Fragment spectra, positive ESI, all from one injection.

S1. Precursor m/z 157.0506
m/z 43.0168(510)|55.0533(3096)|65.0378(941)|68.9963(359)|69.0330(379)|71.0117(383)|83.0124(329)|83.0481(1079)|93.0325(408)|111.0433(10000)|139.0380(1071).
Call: Ion C7H9O4+, likely [M+H]+ of C7H8O4; structure open. Retention 1.8 min.
Peak assignments: 43.0168: C2H3O+; 55.0533: C4H7+; 65.0378: C5H5+; 83.0481: C5H7O+; 93.0325: C6H5O+; 111.0433: C6H7O2+; 139.0380: C7H7O3+
Chance of each structure for C7H8O4 [M+H]+: 8% 2,5-bis(hydroxymethyl)pyran-4-one, O=c1cc(CO)occ1CO; 4% 3-hydroxy-2-(hydroxymethyl)-6-methylpyran-4-one, Cc1cc(=O)c(O)c(CO)o1; 4% 3-hydroxy-6-(hydroxymethyl)-2-methylpyran-4-one, Cc1oc(CO)cc(=O)c1O; 84% none of these

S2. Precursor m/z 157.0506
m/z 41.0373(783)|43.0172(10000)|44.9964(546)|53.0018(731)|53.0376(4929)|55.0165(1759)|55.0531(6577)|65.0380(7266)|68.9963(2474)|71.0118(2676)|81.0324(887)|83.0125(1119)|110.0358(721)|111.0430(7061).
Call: Ion C7H9O4+, likely [M+H]+ of C7H8O4; structure open. Retention 1.8 min.
Peak assignments: 41.0373: C3H5+; 43.0172: C2H3O+; 44.9964: CHO2+; 53.0018: C3HO+; 53.0376: C4H5+; 55.0165: C3H3O+; 55.0531: C4H7+; 65.0380: C5H5+; 68.9963: C3HO2+; 71.0118: C3H3O2+; 81.0324: C5H5O+; 83.0125: C4H3O2+; 111.0430: C6H7O2+
Chance of each structure for C7H8O4 [M+H]+: 24% 2,5-bis(hydroxymethyl)pyran-4-one, O=c1cc(CO)occ1CO; 7% 3-hydroxy-2-(hydroxymethyl)-6-methylpyran-4-one, Cc1cc(=O)c(O)c(CO)o1; 4% Epoxydon, O=C1C(CO)=CC(O)C2OC12; 4% O=c1ccoc(CO)c1CO (in silico); 3% 3-hydroxy-6-(hydroxymethyl)-2-methylpyran-4-one, Cc1oc(CO)cc(=O)c1O; 58% none of these

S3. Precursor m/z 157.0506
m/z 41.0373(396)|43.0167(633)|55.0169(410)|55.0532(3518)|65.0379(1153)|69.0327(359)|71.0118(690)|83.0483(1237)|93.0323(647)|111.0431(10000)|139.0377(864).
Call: Ion C7H9O4+, likely [M+H]+ of C7H8O4; structure open. Retention 1.8 min.
Peak assignments: 43.0167: C2H3O+; 55.0169: C3H3O+; 55.0532: C4H7+; 65.0379: C5H5+; 71.0118: C3H3O2+; 83.0483: C5H7O+; 93.0323: C6H5O+; 111.0431: C6H7O2+; 139.0377: C7H7O3+
Chance of each structure for C7H8O4 [M+H]+: 8% 2,5-bis(hydroxymethyl)pyran-4-one, O=c1cc(CO)occ1CO; 4% 3-hydroxy-2-(hydroxymethyl)-6-methylpyran-4-one, Cc1cc(=O)c(O)c(CO)o1; 4% 3-hydroxy-6-(hydroxymethyl)-2-methylpyran-4-one, Cc1oc(CO)cc(=O)c1O; 84% none of these

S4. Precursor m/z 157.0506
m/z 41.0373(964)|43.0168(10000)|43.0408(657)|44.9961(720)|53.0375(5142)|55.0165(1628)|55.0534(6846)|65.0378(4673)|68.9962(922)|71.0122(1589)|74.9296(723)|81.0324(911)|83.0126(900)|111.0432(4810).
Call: Ion C7H9O4+, likely [M+H]+ of C7H8O4; structure open. Retention 1.8 min.
Peak assignments: 41.0373: C3H5+; 43.0168: C2H3O+; 44.9961: CHO2+; 53.0375: C4H5+; 55.0165: C3H3O+; 55.0534: C4H7+; 65.0378: C5H5+; 68.9962: C3HO2+; 71.0122: C3H3O2+; 81.0324: C5H5O+; 83.0126: C4H3O2+; 111.0432: C6H7O2+
Chance of each structure for C7H8O4 [M+H]+: 24% 2,5-bis(hydroxymethyl)pyran-4-one, O=c1cc(CO)occ1CO; 7% 3-hydroxy-2-(hydroxymethyl)-6-methylpyran-4-one, Cc1cc(=O)c(O)c(CO)o1; 4% Epoxydon, O=C1C(CO)=CC(O)C2OC12; 4% O=c1ccoc(CO)c1CO (in silico); 3% 3-hydroxy-6-(hydroxymethyl)-2-methylpyran-4-one, Cc1oc(CO)cc(=O)c1O; 58% none of these

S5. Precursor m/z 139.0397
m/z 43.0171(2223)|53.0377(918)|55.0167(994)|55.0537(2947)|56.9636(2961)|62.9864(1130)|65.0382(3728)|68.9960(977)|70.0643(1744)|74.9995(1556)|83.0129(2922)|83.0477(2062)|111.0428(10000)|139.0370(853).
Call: Formula only (level 4): ion C7H7O3+; adduct uncertain. Retention 1.8 min.
Peak assignments: 43.0171: C2H3O+; 53.0377: C4H5+; 55.0167: C3H3O+; 55.0537: C4H7+; 65.0382: C5H5+; 68.9960: C3HO2+; 83.0129: C4H3O2+; 83.0477: C5H7O+; 111.0428: C6H7O2+; 139.0370: C7H7O3+ (precursor)

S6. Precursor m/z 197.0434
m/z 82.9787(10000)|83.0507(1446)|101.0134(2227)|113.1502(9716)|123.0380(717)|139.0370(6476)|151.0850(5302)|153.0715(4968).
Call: Not annotated. Retention 1.8 min.

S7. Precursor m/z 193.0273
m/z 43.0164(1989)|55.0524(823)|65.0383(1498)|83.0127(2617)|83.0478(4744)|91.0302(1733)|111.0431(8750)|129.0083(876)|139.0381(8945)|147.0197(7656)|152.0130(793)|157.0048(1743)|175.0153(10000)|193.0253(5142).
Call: Ion C7H10ClO4+, likely [M+H]+ of C7H9ClO4; structure open. Retention 1.8 min.
Peak assignments: 65.0383: C5H5+; 83.0127: C4H3O2+; 83.0478: C5H7O+; 91.0302: C4H8Cl+; 111.0431: C6H7O2+; 129.0083: C6H6ClO+; 139.0381: C7H7O3+; 147.0197: C6H8ClO2+; 157.0048: C7H6ClO2+; 175.0153: C7H8ClO3+; 193.0253: C7H10ClO4+ (precursor)
Chance of each structure for C7H9ClO4 [M+H]+: 4% 6-chloro-4,5-dihydroxy-2-(hydroxymethyl)cyclohex-2-en-1-one, O=C1C(CO)=CC(O)C(O)C1Cl; 3% O=C1C=C(CO)C(O)C(O)C1Cl (in silico); 3% O=CC1=CC(O)C(O)C(O)C1Cl (in silico); 90% none of these

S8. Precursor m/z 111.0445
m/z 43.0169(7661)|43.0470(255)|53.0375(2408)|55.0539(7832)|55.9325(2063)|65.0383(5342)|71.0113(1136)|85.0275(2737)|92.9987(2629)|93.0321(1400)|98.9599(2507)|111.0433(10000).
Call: Composition C6H7O2+; not identified further. Retention 1.8 min.
Peak assignments: 43.0169: C2H3O+; 53.0375: C4H5+; 55.0539: C4H7+; 65.0383: C5H5+; 71.0113: C3H3O2+; 85.0275: C4H5O2+; 93.0321: C6H5O+; 111.0433: C6H7O2+ (precursor)

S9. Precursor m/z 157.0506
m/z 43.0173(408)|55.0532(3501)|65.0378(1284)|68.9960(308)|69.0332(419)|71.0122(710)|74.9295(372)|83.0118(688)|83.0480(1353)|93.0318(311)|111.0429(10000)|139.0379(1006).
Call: Ion C7H9O4+, likely [M+H]+ of C7H8O4; structure open. Retention 1.8 min.
Peak assignments: 43.0173: C2H3O+; 55.0532: C4H7+; 65.0378: C5H5+; 69.0332: C4H5O+; 71.0122: C3H3O2+; 83.0118: C4H3O2+; 83.0480: C5H7O+; 111.0429: C6H7O2+; 139.0379: C7H7O3+
Chance of each structure for C7H8O4 [M+H]+: 8% 2,5-bis(hydroxymethyl)pyran-4-one, O=c1cc(CO)occ1CO; 4% 3-hydroxy-2-(hydroxymethyl)-6-methylpyran-4-one, Cc1cc(=O)c(O)c(CO)o1; 4% 3-hydroxy-6-(hydroxymethyl)-2-methylpyran-4-one, Cc1oc(CO)cc(=O)c1O; 84% none of these

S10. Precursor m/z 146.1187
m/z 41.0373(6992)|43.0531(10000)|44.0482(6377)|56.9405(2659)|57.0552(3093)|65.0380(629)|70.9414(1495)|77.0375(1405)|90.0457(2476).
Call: Composition C7H16NO2+; not identified further. Retention 1.9 min.
Peak assignments: 41.0373: C3H5+; 43.0531: C3H7+; 44.0482: C2H6N+; 65.0380: C5H5+; 77.0375: C6H5+

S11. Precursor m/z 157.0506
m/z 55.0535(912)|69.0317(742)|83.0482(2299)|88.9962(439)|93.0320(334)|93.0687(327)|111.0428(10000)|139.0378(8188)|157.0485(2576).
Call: Ion C7H9O4+, likely [M+H]+ of C7H8O4; structure open. Retention 1.9 min.
Peak assignments: 55.0535: C4H7+; 83.0482: C5H7O+; 111.0428: C6H7O2+; 139.0378: C7H7O3+; 157.0485: C7H9O4+ (precursor)

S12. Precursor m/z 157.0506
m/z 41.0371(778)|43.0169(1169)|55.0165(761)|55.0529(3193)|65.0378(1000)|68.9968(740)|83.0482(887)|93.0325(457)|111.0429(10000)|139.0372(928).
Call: Ion C7H9O4+, likely [M+H]+ of C7H8O4; structure open. Retention 1.9 min.
Peak assignments: 43.0169: C2H3O+; 55.0165: C3H3O+; 55.0529: C4H7+; 65.0378: C5H5+; 68.9968: C3HO2+; 83.0482: C5H7O+; 93.0325: C6H5O+; 111.0429: C6H7O2+; 139.0372: C7H7O3+
Chance of each structure for C7H8O4 [M+H]+: 8% 2,5-bis(hydroxymethyl)pyran-4-one, O=c1cc(CO)occ1CO; 4% 3-hydroxy-2-(hydroxymethyl)-6-methylpyran-4-one, Cc1cc(=O)c(O)c(CO)o1; 4% 3-hydroxy-6-(hydroxymethyl)-2-methylpyran-4-one, Cc1oc(CO)cc(=O)c1O; 84% none of these

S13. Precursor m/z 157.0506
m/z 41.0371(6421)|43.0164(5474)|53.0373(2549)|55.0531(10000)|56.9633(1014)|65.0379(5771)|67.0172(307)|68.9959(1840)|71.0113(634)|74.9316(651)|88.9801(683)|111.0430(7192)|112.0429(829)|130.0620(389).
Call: Ion C7H9O4+, likely [M+H]+ of C7H8O4; structure open. Retention 1.9 min.
Peak assignments: 53.0373: C4H5+; 55.0531: C4H7+; 65.0379: C5H5+; 68.9959: C3HO2+; 71.0113: C3H3O2+; 111.0430: C6H7O2+
Chance of each structure for C7H8O4 [M+H]+: 24% 2,5-bis(hydroxymethyl)pyran-4-one, O=c1cc(CO)occ1CO; 7% 3-hydroxy-2-(hydroxymethyl)-6-methylpyran-4-one, Cc1cc(=O)c(O)c(CO)o1; 4% Epoxydon, O=C1C(CO)=CC(O)C2OC12; 4% O=c1ccoc(CO)c1CO (in silico); 3% 3-hydroxy-6-(hydroxymethyl)-2-methylpyran-4-one, Cc1oc(CO)cc(=O)c1O; 58% none of these

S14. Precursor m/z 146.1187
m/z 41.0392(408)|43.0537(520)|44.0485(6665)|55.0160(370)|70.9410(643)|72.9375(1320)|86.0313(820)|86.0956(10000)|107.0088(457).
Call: Composition C7H16NO2+; not identified further. Likely class: Carboxylic acids and derivatives. Retention 1.9 min.
Peak assignments: 41.0392: C3H5+; 43.0537: C3H7+; 44.0485: C2H6N+; 86.0956: C5H12N+

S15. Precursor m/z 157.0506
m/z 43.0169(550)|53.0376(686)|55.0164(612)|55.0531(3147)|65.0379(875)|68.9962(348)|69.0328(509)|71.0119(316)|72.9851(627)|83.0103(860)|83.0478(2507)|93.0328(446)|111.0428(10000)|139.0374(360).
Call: Ion C7H9O4+, likely [M+H]+ of C7H8O4; structure open. Retention 1.9 min.
Peak assignments: 43.0169: C2H3O+; 53.0376: C4H5+; 55.0531: C4H7+; 65.0379: C5H5+; 69.0328: C4H5O+; 83.0478: C5H7O+; 93.0328: C6H5O+; 111.0428: C6H7O2+
Chance of each structure for C7H8O4 [M+H]+: 8% 2,5-bis(hydroxymethyl)pyran-4-one, O=c1cc(CO)occ1CO; 4% 3-hydroxy-2-(hydroxymethyl)-6-methylpyran-4-one, Cc1cc(=O)c(O)c(CO)o1; 4% 3-hydroxy-6-(hydroxymethyl)-2-methylpyran-4-one, Cc1oc(CO)cc(=O)c1O; 84% none of these

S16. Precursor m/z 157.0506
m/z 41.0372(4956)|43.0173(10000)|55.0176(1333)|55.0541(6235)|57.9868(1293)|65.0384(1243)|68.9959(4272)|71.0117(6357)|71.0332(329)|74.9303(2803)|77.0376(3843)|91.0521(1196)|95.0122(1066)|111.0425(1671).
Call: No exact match. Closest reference: 1,3-Cyclohexanedione, O=C1CCCC(=O)C1 ([M+H]+ 113.0597), shifted by +43.9898 (+CO2). Likely C7H8O4, observed as [M+H]+. The scaffold is a hypothesis. Retention 1.9 min.
Peak assignments: 43.0173: C2H3O+; 55.0176: C3H3O+; 55.0541: C4H7+; 65.0384: C5H5+; 71.0117: C3H3O2+; 77.0376: C6H5+; 95.0122: C5H3O2+; 111.0425: C6H7O2+

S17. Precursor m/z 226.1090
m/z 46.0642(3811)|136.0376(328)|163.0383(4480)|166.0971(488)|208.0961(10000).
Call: Tentative composition C11H16NO4+. Retention 1.9 min.
Peak assignments: 46.0642: C2H8N+; 163.0383: C9H7O3+; 208.0961: C11H14NO3+

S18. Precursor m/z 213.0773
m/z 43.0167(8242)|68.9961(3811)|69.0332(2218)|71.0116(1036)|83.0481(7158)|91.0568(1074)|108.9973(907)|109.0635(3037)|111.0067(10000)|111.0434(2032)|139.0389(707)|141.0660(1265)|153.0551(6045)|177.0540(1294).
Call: Tentative composition C10H13O5+. Retention 1.9 min.
Peak assignments: 43.0167: C2H3O+; 68.9961: C3HO2+; 69.0332: C4H5O+; 71.0116: C3H3O2+; 83.0481: C5H7O+; 109.0635: C7H9O+; 111.0067: C5H3O3+; 111.0434: C6H7O2+; 139.0389: C7H7O3+; 177.0540: C10H9O3+

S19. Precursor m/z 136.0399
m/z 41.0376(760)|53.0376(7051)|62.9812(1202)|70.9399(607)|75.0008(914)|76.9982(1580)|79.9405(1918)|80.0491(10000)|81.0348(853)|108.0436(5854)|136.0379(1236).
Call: Composition C7H6NO2+; not identified further. Retention 1.9 min.
Peak assignments: 53.0376: C4H5+; 80.0491: C5H6N+; 108.0436: C6H6NO+; 136.0379: C7H6NO2+ (precursor)
Chance of each structure: 30% 5-Aminosalicylic acid, Nc1ccc(O)c(C(=O)O)c1 as [M+H-H2O]+; 9% 1H-pyrano[3,4-b]pyrrol-7-one, O=c1occc2cc[nH]c12 as [M+H]+; 7% 3-aminosalicylic acid, Nc1cccc(C(=O)O)c1O as [M+H-H2O]+; 4% 1H-pyrano[4,3-b]pyrrol-4-one, O=c1occc2[nH]ccc12 as [M+H]+; 4% 3-Hydroxyanthranilic acid, Nc1c(O)cccc1C(=O)O as [M+H-H2O]+; 46% none of these

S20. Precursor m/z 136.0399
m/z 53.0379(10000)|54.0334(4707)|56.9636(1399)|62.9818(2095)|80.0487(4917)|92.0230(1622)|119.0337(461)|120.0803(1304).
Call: Composition C7H6NO2+; not identified further. Retention 1.9 min.
Peak assignments: 53.0379: C4H5+; 54.0334: C3H4N+; 80.0487: C5H6N+
Chance of each structure for C7H7NO3 [M+H-H2O]+: 7% 3-aminosalicylic acid, Nc1cccc(C(=O)O)c1O; 5% 4-aminosalicylic acid, Nc1ccc(C(=O)O)c(O)c1; 4% 3-Hydroxyanthranilic acid, Nc1c(O)cccc1C(=O)O; 3% 2-Amino-5-hydroxybenzoic acid, Nc1ccc(O)cc1C(=O)O; 81% none of these

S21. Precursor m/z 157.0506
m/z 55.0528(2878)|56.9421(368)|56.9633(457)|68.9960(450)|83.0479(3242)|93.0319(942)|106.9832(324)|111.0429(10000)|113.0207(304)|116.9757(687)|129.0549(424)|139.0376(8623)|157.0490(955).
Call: Ion C7H9O4+, likely [M+H]+ of C7H8O4; structure open. Retention 1.9 min.
Peak assignments: 55.0528: C4H7+; 68.9960: C3HO2+; 83.0479: C5H7O+; 93.0319: C6H5O+; 111.0429: C6H7O2+; 139.0376: C7H7O3+; 157.0490: C7H9O4+ (precursor)

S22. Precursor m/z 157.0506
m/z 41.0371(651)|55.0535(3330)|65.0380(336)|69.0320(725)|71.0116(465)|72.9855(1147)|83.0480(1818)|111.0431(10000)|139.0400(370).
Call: Ion C7H9O4+, likely [M+H]+ of C7H8O4; structure open. Retention 1.9 min.
Peak assignments: 55.0535: C4H7+; 69.0320: C4H5O+; 71.0116: C3H3O2+; 83.0480: C5H7O+; 111.0431: C6H7O2+
Chance of each structure for C7H8O4 [M+H]+: 8% 2,5-bis(hydroxymethyl)pyran-4-one, O=c1cc(CO)occ1CO; 4% 3-hydroxy-2-(hydroxymethyl)-6-methylpyran-4-one, Cc1cc(=O)c(O)c(CO)o1; 4% 3-hydroxy-6-(hydroxymethyl)-2-methylpyran-4-one, Cc1oc(CO)cc(=O)c1O; 84% none of these

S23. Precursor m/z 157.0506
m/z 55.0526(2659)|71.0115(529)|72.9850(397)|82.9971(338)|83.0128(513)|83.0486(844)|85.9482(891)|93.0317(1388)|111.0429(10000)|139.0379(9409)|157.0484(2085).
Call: Ion C7H9O4+, likely [M+H]+ of C7H8O4; structure open. Retention 1.9 min.
Peak assignments: 71.0115: C3H3O2+; 83.0128: C4H3O2+; 83.0486: C5H7O+; 111.0429: C6H7O2+; 139.0379: C7H7O3+; 157.0484: C7H9O4+ (precursor)

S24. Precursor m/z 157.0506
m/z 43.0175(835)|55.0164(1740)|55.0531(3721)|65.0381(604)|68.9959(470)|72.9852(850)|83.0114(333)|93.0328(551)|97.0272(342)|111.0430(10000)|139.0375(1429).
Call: Ion C7H9O4+, likely [M+H]+ of C7H8O4; structure open. Retention 1.9 min.
Peak assignments: 43.0175: C2H3O+; 55.0164: C3H3O+; 55.0531: C4H7+; 65.0381: C5H5+; 68.9959: C3HO2+; 93.0328: C6H5O+; 111.0430: C6H7O2+; 139.0375: C7H7O3+
Chance of each structure for C7H8O4 [M+H]+: 8% 2,5-bis(hydroxymethyl)pyran-4-one, O=c1cc(CO)occ1CO; 4% 3-hydroxy-2-(hydroxymethyl)-6-methylpyran-4-one, Cc1cc(=O)c(O)c(CO)o1; 4% 3-hydroxy-6-(hydroxymethyl)-2-methylpyran-4-one, Cc1oc(CO)cc(=O)c1O; 84% none of these

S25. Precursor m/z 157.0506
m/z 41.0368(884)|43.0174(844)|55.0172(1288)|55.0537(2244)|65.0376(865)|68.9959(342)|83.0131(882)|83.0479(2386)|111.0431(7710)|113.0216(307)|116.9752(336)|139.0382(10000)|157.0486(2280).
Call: Ion C7H9O4+, likely [M+H]+ of C7H8O4; structure open. Retention 2.0 min.
Peak assignments: 43.0174: C2H3O+; 55.0172: C3H3O+; 55.0537: C4H7+; 65.0376: C5H5+; 83.0131: C4H3O2+; 83.0479: C5H7O+; 111.0431: C6H7O2+; 139.0382: C7H7O3+; 157.0486: C7H9O4+ (precursor)
Chance of each structure for C7H8O4 [M+H]+: 8% 2,5-bis(hydroxymethyl)pyran-4-one, O=c1cc(CO)occ1CO; 4% 3-hydroxy-2-(hydroxymethyl)-6-methylpyran-4-one, Cc1cc(=O)c(O)c(CO)o1; 4% 3-hydroxy-6-(hydroxymethyl)-2-methylpyran-4-one, Cc1oc(CO)cc(=O)c1O; 84% none of these

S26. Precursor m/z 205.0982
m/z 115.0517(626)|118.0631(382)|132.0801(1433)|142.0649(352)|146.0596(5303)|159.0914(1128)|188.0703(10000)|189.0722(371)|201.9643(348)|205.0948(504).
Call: C11H12N2O2, seen as [M+H]+. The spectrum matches Tryptophan, NC(Cc1c[nH]c2ccccc12)C(=O)O (MSI level 2). Ambiguous: O=C(O)CNCc1c[nH]c2ccccc12 fits too. Compound class: Organoheterocyclic compounds > Indoles and derivatives. Retention 2.0 min.
Peak assignments: 132.0801: C9H10N+; 142.0649: C10H8N+; 146.0596: C9H8NO+; 159.0914: C10H11N2+; 188.0703: C11H10NO2+; 205.0948: C11H13N2O2+ (precursor)

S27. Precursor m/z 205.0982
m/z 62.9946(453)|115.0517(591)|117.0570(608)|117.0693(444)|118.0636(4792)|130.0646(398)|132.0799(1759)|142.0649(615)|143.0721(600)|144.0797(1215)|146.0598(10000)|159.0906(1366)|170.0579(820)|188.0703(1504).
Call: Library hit: Tryptophan; C11H12N2O2; [M+H]+; NC(Cc1c[nH]c2ccccc12)C(=O)O. (Indoles and derivatives). Retention 2.0 min.
Peak assignments: 117.0693: C9H9+; 118.0636: C8H8N+ from *c1c[nH]c2ccccc12; 130.0646: C9H8N+ indolylmethyl (quinolinium); 132.0799: C9H10N+ from *Cc1c[nH]c2ccccc12; 142.0649: C10H8N+; 144.0797: C10H10N+; 146.0598: C9H8NO+; 159.0906: C10H11N2+ tryptophan immonium; 170.0579: C11H8NO+; 188.0703: C11H10NO2+

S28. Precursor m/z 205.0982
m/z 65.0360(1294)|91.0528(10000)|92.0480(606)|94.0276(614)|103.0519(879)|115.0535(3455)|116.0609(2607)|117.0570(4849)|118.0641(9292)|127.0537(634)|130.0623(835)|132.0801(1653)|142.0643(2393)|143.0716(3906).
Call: Ion C11H13N2O2+, likely [M+H]+ of C11H12N2O2; structure open. Retention 2.0 min.
Peak assignments: 91.0528: C7H7+; 92.0480: C6H6N+; 94.0276: C5H4NO+; 115.0535: C9H7+; 116.0609: C9H8+•; 117.0570: C8H7N+•; 118.0641: C8H8N+; 127.0537: C10H7+; 132.0801: C9H10N+; 142.0643: C10H8N+; 143.0716: C10H9N+•
Chance of each structure for C11H12N2O2 [M+H]+: 30% Tryptophan, NC(Cc1c[nH]c2ccccc12)C(=O)O; 70% none of these

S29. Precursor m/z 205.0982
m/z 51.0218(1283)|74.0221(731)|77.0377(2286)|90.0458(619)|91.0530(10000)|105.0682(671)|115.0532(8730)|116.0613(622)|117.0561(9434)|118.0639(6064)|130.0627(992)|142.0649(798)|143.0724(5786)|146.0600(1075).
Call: Ion C11H13N2O2+, likely [M+H]+ of C11H12N2O2; structure open. Retention 2.0 min.
Peak assignments: 51.0218: C4H3+; 74.0221: C2H4NO2+; 77.0377: C6H5+; 91.0530: C7H7+; 105.0682: C8H9+; 115.0532: C9H7+; 117.0561: C8H7N+•; 118.0639: C8H8N+; 142.0649: C10H8N+; 143.0724: C10H9N+•
Chance of each structure for C11H12N2O2 [M+H]+: 30% Tryptophan, NC(Cc1c[nH]c2ccccc12)C(=O)O; 70% none of these

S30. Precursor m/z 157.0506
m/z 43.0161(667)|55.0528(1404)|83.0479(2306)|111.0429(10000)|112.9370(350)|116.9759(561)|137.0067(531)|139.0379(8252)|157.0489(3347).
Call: Ion C7H9O4+, likely [M+H]+ of C7H8O4; structure open. Retention 2.0 min.
Peak assignments: 55.0528: C4H7+; 83.0479: C5H7O+; 111.0429: C6H7O2+; 139.0379: C7H7O3+; 157.0489: C7H9O4+ (precursor)

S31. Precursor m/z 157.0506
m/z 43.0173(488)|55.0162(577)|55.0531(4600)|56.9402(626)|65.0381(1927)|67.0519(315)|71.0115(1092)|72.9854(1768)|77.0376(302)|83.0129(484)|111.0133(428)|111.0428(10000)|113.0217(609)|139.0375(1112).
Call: Ion C7H9O4+, likely [M+H]+ of C7H8O4; structure open. Retention 2.0 min.
Peak assignments: 43.0173: C2H3O+; 55.0531: C4H7+; 65.0381: C5H5+; 71.0115: C3H3O2+; 83.0129: C4H3O2+; 111.0428: C6H7O2+; 113.0217: C5H5O3+; 139.0375: C7H7O3+
Chance of each structure for C7H8O4 [M+H]+: 8% 2,5-bis(hydroxymethyl)pyran-4-one, O=c1cc(CO)occ1CO; 4% 3-hydroxy-2-(hydroxymethyl)-6-methylpyran-4-one, Cc1cc(=O)c(O)c(CO)o1; 4% 3-hydroxy-6-(hydroxymethyl)-2-methylpyran-4-one, Cc1oc(CO)cc(=O)c1O; 84% none of these

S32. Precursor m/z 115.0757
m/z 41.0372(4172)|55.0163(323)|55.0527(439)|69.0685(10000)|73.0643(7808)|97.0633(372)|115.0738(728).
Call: Ion C6H11O2+, likely [M+H]+ of C6H10O2; structure open. Likely class: Lactones. Retention 2.0 min.
Peak assignments: 69.0685: C5H9+; 73.0643: C4H9O+; 115.0738: C6H11O2+ (precursor)
Chance of each structure for C6H10O2 [M+H]+: 38% Caprolactone, O=C1CCCCCO1; 7% 5-Hexanolide, CC1CCCC(=O)O1; 5% Gamma-Caprolactone, CCC1CCC(=O)O1; 50% none of these

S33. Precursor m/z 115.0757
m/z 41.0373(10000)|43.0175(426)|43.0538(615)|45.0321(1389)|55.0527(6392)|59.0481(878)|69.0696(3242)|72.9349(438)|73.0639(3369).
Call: Ion C6H11O2+, likely [M+H]+ of C6H10O2; structure open. Retention 2.0 min.
Peak assignments: 41.0373: C3H5+; 43.0175: C2H3O+; 43.0538: C3H7+; 45.0321: C2H5O+; 59.0481: C3H7O+; 69.0696: C5H9+; 73.0639: C4H9O+

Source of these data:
Organism or sample type: Aspergillus parvulus
Acquired on: 6545 Q-TOF LC/MS
Study design: Screening of filamentous fungi for production of quinones (toluquinone, terreic acid, anthraquinones) on several agar and liquid media. Extracts of colonies, agar or supernatant were analysed by UHPLC-DAD-QTOF MS to see which strains and media yield the quinones.
Medium: potato dextrose agar
Strain: IBT 22039
Setting: agar plate screening
Study: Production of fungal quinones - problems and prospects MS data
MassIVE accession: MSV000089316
